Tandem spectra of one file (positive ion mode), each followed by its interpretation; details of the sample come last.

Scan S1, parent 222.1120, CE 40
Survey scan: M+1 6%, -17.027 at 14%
58.066 48 C3H8N+
91.054 36 C7H7+
107.049 10 C7H7O+
118.041 15 C8H6O+•
119.049 44 C8H7O+
135.043 32 C8H7O2+ loss of C4H9NO
163.039 12 C9H7O3+ loss of C3H9N
178.122 35 C11H16NO+ loss of CO2
209.011 10
222.112 100 C12H16NO3+ (precursor)
The ion is C12H16NO3+. Estimated probability 1.00. RT 0.1 min.
Structure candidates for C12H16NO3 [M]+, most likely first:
C[N+](C)(C)CC(=O)c1ccc(C(=O)O)cc1 (in silico): 0.14
C[N+](C)(C)C(C(=O)O)C(=O)c1ccccc1 (in silico): 0.03
other: 0.83

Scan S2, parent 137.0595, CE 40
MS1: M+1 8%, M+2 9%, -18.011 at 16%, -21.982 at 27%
67.054 19 C5H7+ loss of C3H2O2
81.070 25 C6H9+ loss of C2O2
91.054 47 C7H7+ loss of CH2O2
93.070 100 C7H9+ loss of CO2
95.086 25
The ion is C8H9O2+. Estimated probability 1.00. RT 0.1 min.

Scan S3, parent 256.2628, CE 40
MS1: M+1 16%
57.071 9 C4H9+
69.070 5 C5H9+
83.086 4 C6H11+
88.076 11 C4H10NO+
102.091 6 C5H12NO+
116.106 5 C6H14NO+
176.931 4
256.263 100 C16H34NO+ (precursor)
Formula C16H33NO, ion [M+H]+. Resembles Palmitamide (CCCCCCCCCCCCCCCC(N)=O) but not peak for peak; possibly an isomer. Shorthand FA 16:0 amide. The spectrum does not place double bonds or branches. RT 0.1 min.

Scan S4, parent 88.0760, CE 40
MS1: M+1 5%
55.055 7
56.050 2 C3H6N+ loss of CH4O
60.045 3 C2H6NO+ loss of C2H4
69.984 1
70.066 9 C4H8N+ loss of H2O
70.980 2
71.050 2 C4H7O+ loss of NH3
72.045 26 C3H6NO+ loss of CH4
72.081 2
88.076 100 C4H10NO+ (precursor)
The ion is C4H10NO+. Estimated probability 0.92. RT 0.1 min.
Structure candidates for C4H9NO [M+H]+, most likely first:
Isobutyramide, CC(C)C(N)=O: 0.34
Dimethylacetamide, CC(=O)N(C)C: 0.17
Butyramide, CCCC(N)=O: 0.13
2-amino-2-methylcyclopropan-1-ol, CC1(N)CC1O: 0.04
butanal oxime, CCCC=NO: 0.04
other: 0.28

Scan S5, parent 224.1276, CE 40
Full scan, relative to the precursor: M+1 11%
58.066 12 C3H8N+
60.081 8 C3H10N+
77.039 5 C6H5+
79.055 20 C6H7+
91.054 14 C7H7+
93.070 59 C7H9+
119.048 5 C8H7O+
121.065 18 C8H9O+
165.055 35 C9H9O3+ loss of C3H9N
224.128 100 C12H18NO3+ (precursor)
The ion is C12H18NO3+. Estimated probability 1.00. RT 0.1 min.
Structure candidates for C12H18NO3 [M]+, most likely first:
tyrosine betaine, C[N+](C)(C)C(Cc1ccc(O)cc1)C(=O)O: 0.10
C[N+](C)(C)CC(OC(=O)O)c1ccccc1 (in silico): 0.05
other: 0.85

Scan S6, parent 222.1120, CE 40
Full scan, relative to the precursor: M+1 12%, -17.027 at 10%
58.066 40 C3H8N+
91.055 24 C7H7+
118.042 10 C8H6O+•
119.049 36 C8H7O+
135.044 25 C8H7O2+ loss of C4H9NO
149.022 8
163.039 12 C9H7O3+ loss of C3H9N
178.122 32 C11H16NO+ loss of CO2
209.012 10
222.112 100 C12H16NO3+ (precursor)
The ion is C12H16NO3+. Estimated probability 1.00. RT 0.1 min.
Structure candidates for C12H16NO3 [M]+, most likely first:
C[N+](C)(C)CC(=O)c1ccc(C(=O)O)cc1 (in silico): 0.14
C[N+](C)(C)C(C(=O)O)C(=O)c1ccccc1 (in silico): 0.03
other: 0.83

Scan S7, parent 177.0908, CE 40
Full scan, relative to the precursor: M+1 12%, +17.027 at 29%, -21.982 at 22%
59.049 8 C3H7O+
76.964 13
91.054 21 C7H7+ loss of C4H6O2
107.085 6 C8H11+ loss of C3H2O2
117.989 8
121.101 9 C9H13+ loss of C2O2
136.001 6
149.024 6
159.081 10 C11H11O+ loss of H2O
177.091 100 C11H13O2+ (precursor)
The ion is C11H13O2+. Estimated probability 0.97. RT 0.1 min.
Structure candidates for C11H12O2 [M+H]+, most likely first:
Allyl phenylacetate, C=CCOC(=O)Cc1ccccc1: 0.21
other: 0.79

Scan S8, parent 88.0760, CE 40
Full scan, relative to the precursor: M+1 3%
53.039 1 C4H5+ loss of H2O + NH3
55.055 7
60.045 5 C2H6NO+ loss of C2H4
69.983 2
70.065 11 C4H8N+ loss of H2O
70.980 2
71.050 1 C4H7O+ loss of NH3
72.045 26 C3H6NO+ loss of CH4
72.081 1
88.076 100 C4H10NO+ (precursor)
The ion is C4H10NO+. Estimated probability 0.92. RT 0.2 min.
Structure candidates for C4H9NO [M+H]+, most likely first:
Isobutyramide, CC(C)C(N)=O: 0.34
Dimethylacetamide, CC(=O)N(C)C: 0.17
Butyramide, CCCC(N)=O: 0.13
2-amino-2-methylcyclopropan-1-ol, CC1(N)CC1O: 0.04
butanal oxime, CCCC=NO: 0.04
other: 0.28

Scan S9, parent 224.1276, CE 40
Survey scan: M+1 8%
58.066 12 C3H8N+
60.081 7 C3H10N+
77.039 5 C6H5+
79.055 17 C6H7+
91.054 11 C7H7+
93.070 41 C7H9+
119.049 5 C8H7O+
121.065 17 C8H9O+
165.054 30 C9H9O3+ loss of C3H9N
224.127 100 C12H18NO3+ (precursor)
The ion is C12H18NO3+. Estimated probability 1.00. RT 0.2 min.
Structure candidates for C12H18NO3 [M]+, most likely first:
tyrosine betaine, C[N+](C)(C)C(Cc1ccc(O)cc1)C(=O)O: 0.10
C[N+](C)(C)CC(OC(=O)O)c1ccccc1 (in silico): 0.05
other: 0.85

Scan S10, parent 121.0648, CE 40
65.039 45 C5H5+ loss of C3H4O
91.054 29 C7H7+ loss of CH2O
93.070 64 C7H9+ loss of CO
94.065 23
95.049 21 C6H7O+ loss of C2H2
105.070 21
109.935 17
121.065 100 C8H9O+ (precursor)
The ion is C8H9O+. Estimated probability 0.99. RT 0.2 min.

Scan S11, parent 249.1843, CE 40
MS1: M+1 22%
117.070 6 C9H9+
118.077 16 C9H10+•
133.064 11 C9H9O+
150.067 12 C9H10O2+•
160.124 9
161.096 100 C11H13O+ loss of C5H12O
162.098 8
176.120 11 C12H16O+•
216.872 4
249.185 13 C16H25O2+ (precursor)
The ion is C16H25O2+. Estimated probability 0.98. RT 0.2 min.

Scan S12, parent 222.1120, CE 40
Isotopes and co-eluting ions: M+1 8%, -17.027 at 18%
58.066 43 C3H8N+
91.054 31 C7H7+
107.049 10 C7H7O+
118.041 13 C8H6O+•
119.049 38 C8H7O+
135.043 28 C8H7O2+ loss of C4H9NO
163.039 16 C9H7O3+ loss of C3H9N
178.122 33 C11H16NO+ loss of CO2
209.010 17
222.112 100 C12H16NO3+ (precursor)
The ion is C12H16NO3+. Estimated probability 1.00. RT 0.2 min.
Structure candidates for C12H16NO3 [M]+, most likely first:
C[N+](C)(C)CC(=O)c1ccc(C(=O)O)cc1 (in silico): 0.14
C[N+](C)(C)C(C(=O)O)C(=O)c1ccccc1 (in silico): 0.03
other: 0.83

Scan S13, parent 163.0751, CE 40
57.070 14
77.039 42 C6H5+ loss of C4H6O2
79.055 21 C6H7+ loss of C4H4O2
84.960 55
95.049 32 C6H7O+ loss of C4H4O
121.065 31 C8H9O+ loss of C2H2O
133.028 100 C8H5O2+ loss of C2H6
135.044 94 C8H7O2+ loss of C2H4
145.035 34
163.074 35
The ion is C10H11O2+. Estimated probability 0.99. RT 0.2 min.
Structure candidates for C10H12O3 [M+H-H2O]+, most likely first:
Ethyl 4-methoxybenzoate, CCOC(=O)c1ccc(OC)cc1: 0.20
other: 0.80

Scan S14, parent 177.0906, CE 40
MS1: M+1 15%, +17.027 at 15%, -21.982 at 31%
58.954 7
59.050 7 C3H7O+
76.964 10
91.054 18 C7H7+ loss of C4H6O2
107.086 6 C8H11+ loss of C3H2O2
117.990 12
121.101 9 C9H13+ loss of C2O2
131.086 6 C10H11+ loss of CH2O2
159.080 11 C11H11O+ loss of H2O
177.091 100 C11H13O2+ (precursor)
The ion is C11H13O2+. Estimated probability 0.97. RT 0.2 min.
Structure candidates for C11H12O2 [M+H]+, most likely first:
Allyl phenylacetate, C=CCOC(=O)Cc1ccccc1: 0.21
other: 0.79

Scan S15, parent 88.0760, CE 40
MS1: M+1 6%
53.039 2 C4H5+ loss of H2O + NH3
55.055 7
56.050 3 C3H6N+ loss of CH4O
60.045 3 C2H6NO+ loss of C2H4
69.984 3
70.066 9 C4H8N+ loss of H2O
70.980 3
71.013 2
72.045 25 C3H6NO+ loss of CH4
88.076 100 C4H10NO+ (precursor)
The ion is C4H10NO+. Estimated probability 0.92. RT 0.2 min.
Structure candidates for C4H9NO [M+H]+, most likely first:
Isobutyramide, CC(C)C(N)=O: 0.34
Dimethylacetamide, CC(=O)N(C)C: 0.17
Butyramide, CCCC(N)=O: 0.13
2-amino-2-methylcyclopropan-1-ol, CC1(N)CC1O: 0.04
butanal oxime, CCCC=NO: 0.04
other: 0.28

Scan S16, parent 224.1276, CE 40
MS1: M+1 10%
58.066 11 C3H8N+
60.081 8 C3H10N+
77.039 6 C6H5+
79.055 17 C6H7+
91.054 11 C7H7+
93.070 48 C7H9+
119.049 7 C8H7O+
121.065 21 C8H9O+
165.054 33 C9H9O3+ loss of C3H9N
224.128 100 C12H18NO3+ (precursor)
The ion is C12H18NO3+. Estimated probability 1.00. RT 0.2 min.
Structure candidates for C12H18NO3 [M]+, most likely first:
tyrosine betaine, C[N+](C)(C)C(Cc1ccc(O)cc1)C(=O)O: 0.10
C[N+](C)(C)CC(OC(=O)O)c1ccccc1 (in silico): 0.05
other: 0.85

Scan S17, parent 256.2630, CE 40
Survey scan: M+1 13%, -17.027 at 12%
57.071 11 C4H9+
74.060 5 C3H8NO+
88.076 14 C4H10NO+
102.091 6 C5H12NO+
176.934 5
232.923 6
256.263 100 C16H34NO+ (precursor)
Ion C16H34NO+, likely [M+H]+ of C16H33NO; structure open. Estimated probability 0.94. RT 0.2 min.
Structure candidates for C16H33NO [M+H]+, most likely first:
Palmitamide, CCCCCCCCCCCCCCCC(N)=O: 0.42
4-Dodecylmorpholine, CCCCCCCCCCCCN1CCOCC1: 0.04
other: 0.54

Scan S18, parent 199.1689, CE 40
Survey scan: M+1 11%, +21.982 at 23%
55.055 13 C4H7+
57.070 6 C4H9+
69.070 100 C5H9+
71.050 6 C4H7O+
74.097 7
84.960 5
111.117 50 C8H15+ loss of C4H8O2
154.042 29
165.047 5
The ion is C12H23O2+. Estimated probability 1.00. RT 0.2 min.
Structure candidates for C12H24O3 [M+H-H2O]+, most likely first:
CC(C)C(=O)OCC(C)(C)C(O)C(C)C: 0.16
other: 0.84

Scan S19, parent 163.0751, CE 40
53.039 17 C4H5+
77.039 42 C6H5+ loss of C4H6O2
79.055 27 C6H7+ loss of C4H4O2
84.960 55
95.049 33 C6H7O+ loss of C4H4O
121.065 35 C8H9O+ loss of C2H2O
133.028 100 C8H5O2+ loss of C2H6
135.044 92 C8H7O2+ loss of C2H4
145.034 42
163.074 35 C10H11O2+ (precursor)
The ion is C10H11O2+. Estimated probability 0.99. RT 0.2 min.
Structure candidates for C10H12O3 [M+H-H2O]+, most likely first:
Ethyl 4-methoxybenzoate, CCOC(=O)c1ccc(OC)cc1: 0.20
other: 0.80

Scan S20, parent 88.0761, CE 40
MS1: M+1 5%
55.055 7
56.050 2 C3H6N+ loss of CH4O
60.045 4 C2H6NO+ loss of C2H4
69.984 4
70.066 11 C4H8N+ loss of H2O
70.980 4
71.073 2
72.045 25 C3H6NO+ loss of CH4
72.081 2
88.076 100 C4H10NO+ (precursor)
The ion is C4H10NO+. Estimated probability 0.92. RT 0.3 min.
Structure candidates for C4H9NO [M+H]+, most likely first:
Isobutyramide, CC(C)C(N)=O: 0.34
Dimethylacetamide, CC(=O)N(C)C: 0.17
Butyramide, CCCC(N)=O: 0.13
2-amino-2-methylcyclopropan-1-ol, CC1(N)CC1O: 0.04
butanal oxime, CCCC=NO: 0.04
other: 0.28

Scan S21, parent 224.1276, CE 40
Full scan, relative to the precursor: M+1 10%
58.066 12 C3H8N+
60.081 7 C3H10N+
77.039 5 C6H5+
79.055 18 C6H7+
91.054 16 C7H7+
93.070 50 C7H9+
119.049 4 C8H7O+
121.065 17 C8H9O+
165.055 35 C9H9O3+ loss of C3H9N
224.128 100 C12H18NO3+ (precursor)
The ion is C12H18NO3+. Estimated probability 1.00. RT 0.3 min.
Structure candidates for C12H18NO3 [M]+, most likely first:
tyrosine betaine, C[N+](C)(C)C(Cc1ccc(O)cc1)C(=O)O: 0.10
C[N+](C)(C)CC(OC(=O)O)c1ccccc1 (in silico): 0.05
other: 0.85

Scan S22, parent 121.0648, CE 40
65.039 45 C5H5+ loss of C3H4O
91.055 18
93.070 48 C7H9+ loss of CO
105.070 37
107.073 24
121.065 100 C8H9O+ (precursor)
The ion is C8H9O+. Estimated probability 0.98. RT 0.3 min.

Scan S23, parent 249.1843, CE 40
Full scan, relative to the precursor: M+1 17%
117.071 4
118.077 16 C9H10+•
133.065 12 C9H9O+
150.068 9
160.126 5
161.096 100 C11H13O+ loss of C5H12O
161.127 4
162.100 11
176.120 9
249.184 10 C16H25O2+ (precursor)
The ion is C16H25O2+. Estimated probability 0.98. RT 0.3 min.

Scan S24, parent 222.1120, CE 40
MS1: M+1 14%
58.065 47 C3H8N+
91.055 36 C7H7+
107.050 9 C7H7O+
118.042 13 C8H6O+•
119.049 41 C8H7O+
135.044 30 C8H7O2+ loss of C4H9NO
163.039 17 C9H7O3+ loss of C3H9N
178.121 33
209.012 16
222.112 100 C12H16NO3+ (precursor)
The ion is C12H16NO3+. Estimated probability 1.00. RT 0.3 min.
Structure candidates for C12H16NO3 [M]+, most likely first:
C[N+](C)(C)CC(=O)c1ccc(C(=O)O)cc1 (in silico): 0.14
C[N+](C)(C)C(C(=O)O)C(=O)c1ccccc1 (in silico): 0.03
other: 0.83

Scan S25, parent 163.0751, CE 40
53.039 13 C4H5+
77.039 41 C6H5+ loss of C4H6O2
79.055 20 C6H7+ loss of C4H4O2
84.960 49
95.049 35 C6H7O+ loss of C4H4O
121.065 29 C8H9O+ loss of C2H2O
133.028 100 C8H5O2+ loss of C2H6
135.044 82 C8H7O2+ loss of C2H4
145.035 36
163.073 28
The ion is C10H11O2+. Estimated probability 0.99. RT 0.3 min.
Structure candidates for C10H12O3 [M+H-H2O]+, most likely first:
Ethyl 4-methoxybenzoate, CCOC(=O)c1ccc(OC)cc1: 0.20
other: 0.80

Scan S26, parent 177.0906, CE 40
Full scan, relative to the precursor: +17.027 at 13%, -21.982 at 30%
76.965 9
91.055 24 C7H7+ loss of C4H6O2
107.085 5 C8H11+ loss of C3H2O2
117.990 7
121.101 7 C9H13+ loss of C2O2
131.020 9
131.085 8 C10H11+ loss of CH2O2
149.025 4
159.081 11 C11H11O+ loss of H2O
177.091 100 C11H13O2+ (precursor)
The ion is C11H13O2+. Estimated probability 0.97. RT 0.3 min.
Structure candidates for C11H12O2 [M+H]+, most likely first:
Allyl phenylacetate, C=CCOC(=O)Cc1ccccc1: 0.21
other: 0.79

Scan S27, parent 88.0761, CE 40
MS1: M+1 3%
55.055 7
60.045 4 C2H6NO+ loss of C2H4
69.983 3
70.066 10 C4H8N+ loss of H2O
70.980 3
71.050 1 C4H7O+ loss of NH3
72.045 22 C3H6NO+ loss of CH4
80.086 1
88.076 100 C4H10NO+ (precursor)
The ion is C4H10NO+. Estimated probability 0.92. RT 0.3 min.
Structure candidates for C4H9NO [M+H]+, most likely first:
Isobutyramide, CC(C)C(N)=O: 0.34
Dimethylacetamide, CC(=O)N(C)C: 0.17
Butyramide, CCCC(N)=O: 0.13
2-amino-2-methylcyclopropan-1-ol, CC1(N)CC1O: 0.04
butanal oxime, CCCC=NO: 0.04
other: 0.28

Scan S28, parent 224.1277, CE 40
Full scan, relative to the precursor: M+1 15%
58.066 14 C3H8N+
60.081 7 C3H10N+
79.055 20 C6H7+
91.055 12 C7H7+
93.070 50 C7H9+
95.049 4 C6H7O+
119.049 5 C8H7O+
121.065 18 C8H9O+
165.054 32 C9H9O3+ loss of C3H9N
224.128 100 C12H18NO3+ (precursor)
The ion is C12H18NO3+. Estimated probability 1.00. RT 0.3 min.
Structure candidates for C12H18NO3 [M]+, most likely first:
tyrosine betaine, C[N+](C)(C)C(Cc1ccc(O)cc1)C(=O)O: 0.10
C[N+](C)(C)CC(OC(=O)O)c1ccccc1 (in silico): 0.05
other: 0.85

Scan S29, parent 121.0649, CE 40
65.039 36 C5H5+ loss of C3H4O
79.055 24 C6H7+ loss of C2H2O
91.055 23 C7H7+ loss of CH2O
93.070 47 C7H9+ loss of CO
95.049 25 C6H7O+ loss of C2H2
105.071 23
121.064 100 C8H9O+ (precursor)
The ion is C8H9O+. Estimated probability 0.98. RT 0.3 min.

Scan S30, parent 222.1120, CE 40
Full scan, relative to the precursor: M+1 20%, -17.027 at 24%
58.066 48 C3H8N+
91.054 31 C7H7+
118.042 10 C8H6O+•
119.049 37 C8H7O+
135.043 37 C8H7O2+ loss of C4H9NO
149.026 9
163.039 12 C9H7O3+ loss of C3H9N
178.122 36 C11H16NO+ loss of CO2
209.013 16
222.112 100 C12H16NO3+ (precursor)
The ion is C12H16NO3+. Estimated probability 1.00. RT 0.4 min.
Structure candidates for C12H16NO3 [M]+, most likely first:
C[N+](C)(C)CC(=O)c1ccc(C(=O)O)cc1 (in silico): 0.14
C[N+](C)(C)C(C(=O)O)C(=O)c1ccccc1 (in silico): 0.03
other: 0.83

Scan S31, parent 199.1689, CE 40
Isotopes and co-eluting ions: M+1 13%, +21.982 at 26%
55.055 20 C4H7+
69.070 100 C5H9+
74.097 9
111.117 54 C8H15+ loss of C4H8O2
154.041 31
The ion is C12H23O2+. Estimated probability 1.00. RT 0.4 min.
Structure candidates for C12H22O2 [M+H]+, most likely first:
2-Octenyl butyrate, CCCCCC=CCOC(=O)CCC: 0.26
other: 0.74

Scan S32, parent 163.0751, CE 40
57.071 18
77.039 40 C6H5+ loss of C4H6O2
79.055 24 C6H7+ loss of C4H4O2
84.960 55
95.049 34 C6H7O+ loss of C4H4O
121.065 34 C8H9O+ loss of C2H2O
133.028 100 C8H5O2+ loss of C2H6
135.044 93 C8H7O2+ loss of C2H4
145.035 35
163.074 34 C10H11O2+ (precursor)
The ion is C10H11O2+. Estimated probability 0.99. RT 0.4 min.
Structure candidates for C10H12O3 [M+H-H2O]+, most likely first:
Ethyl 4-methoxybenzoate, CCOC(=O)c1ccc(OC)cc1: 0.20
other: 0.80

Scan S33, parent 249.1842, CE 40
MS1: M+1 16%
117.070 8 C9H9+
118.078 21 C9H10+•
133.064 15 C9H9O+
150.068 15 C9H10O2+•
160.125 9
161.096 100 C11H13O+ loss of C5H12O
162.099 7
176.120 17 C12H16O+•
249.187 13 C16H25O2+ (precursor)
The ion is C16H25O2+. Estimated probability 0.98. RT 0.4 min.

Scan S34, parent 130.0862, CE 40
69.983 4
70.980 6
84.045 4 C4H6NO+ loss of C2H6O
84.081 100 C5H10N+ loss of CH2O2
85.085 7
87.993 4
88.991 6
106.004 4
107.001 4
130.087 26 C6H12NO2+ (precursor)
Ion C6H12NO2+, likely [M+H]+ of C6H11NO2; structure open. Estimated probability 0.92. RT 0.4 min.
Structure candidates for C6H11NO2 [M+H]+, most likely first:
Pipecolic acid, O=C(O)C1CCCCN1: 0.12
cycloleucine, NC1(C(=O)O)CCCC1: 0.05
2-iminohexanoic acid, CCCCC(=N)C(=O)O: 0.03
other: 0.80

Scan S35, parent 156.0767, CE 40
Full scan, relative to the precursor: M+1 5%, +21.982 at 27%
83.061 8 C4H7N2+ from *Cc1cnc[nH]1
93.045 5 C5H5N2+ loss of CH5NO2
95.061 7 C5H7N2+ loss of CH3NO2
110.071 100 C5H8N3+ histidine immonium
111.075 4
156.076 19 C6H10N3O2+ (precursor)
C6H9N3O2, seen as [M+H]+. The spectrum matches histidine, c1ncc(CC(N)C(=O)O)[nH]1 (MSI level 2). Isomers are not excluded. RT 0.4 min.

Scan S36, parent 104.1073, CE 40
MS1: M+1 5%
58.066 3 C3H8N+ loss of C2H6O
59.074 1
60.081 32 C3H10N+ loss of C2H4O
61.084 1
104.107 100 C5H14NO+ (precursor)
The ion is C5H14NO+. May be an in-source fragment. Estimated probability 1.00. RT 0.5 min.

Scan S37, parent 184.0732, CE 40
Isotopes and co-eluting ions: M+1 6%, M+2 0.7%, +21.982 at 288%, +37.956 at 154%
60.081 11 C3H10N+
71.073 5
86.097 54 C5H12N+ loss of C2H3KO2
87.100 2
98.984 8 C2H4KO2+ loss of C5H11N
104.107 2 C5H14NO+ loss of C2HKO
125.000 49 C4H6KO2+ loss of C3H9N
184.073 100 C7H15KNO2+ (precursor)
The ion is C7H15KNO2+. Another ion of the same compound would help confirm this. Estimated probability 0.98. RT 0.5 min.

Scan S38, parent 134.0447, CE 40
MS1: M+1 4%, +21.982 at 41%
70.029 5 C3H4NO+ loss of CH2O2 + H2O
74.024 100 C2H4NO2+ loss of C2H4O2
75.028 4
88.040 55 C3H6NO2+ loss of CH2O2
116.034 7 C4H6NO3+ loss of H2O
134.044 4 C4H8NO4+ (precursor)
Aspartic acid, NC(CC(=O)O)C(=O)O; C4H7NO4, [M+H]+. No standard was run. Estimated probability 0.97. RT 0.5 min.
Structure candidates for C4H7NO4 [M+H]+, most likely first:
Aspartic acid, NC(CC(=O)O)C(=O)O: 0.97
other: 0.03

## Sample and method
Organism: Homo sapiens
Mass spectrometer: Thermo Q Exactive HF-X Orbitrap
Strain: SNU-668 Erastin-resistant
Method: positive ion mode
Material: gastric cancer cells
Genotype: non-targeting control shRNA
Run details: chromatography: Reversed phase; ACQUITY UPLC HSS T3 (100 x 2.1 mm, 1.8 µm); sample source: NC6
Title: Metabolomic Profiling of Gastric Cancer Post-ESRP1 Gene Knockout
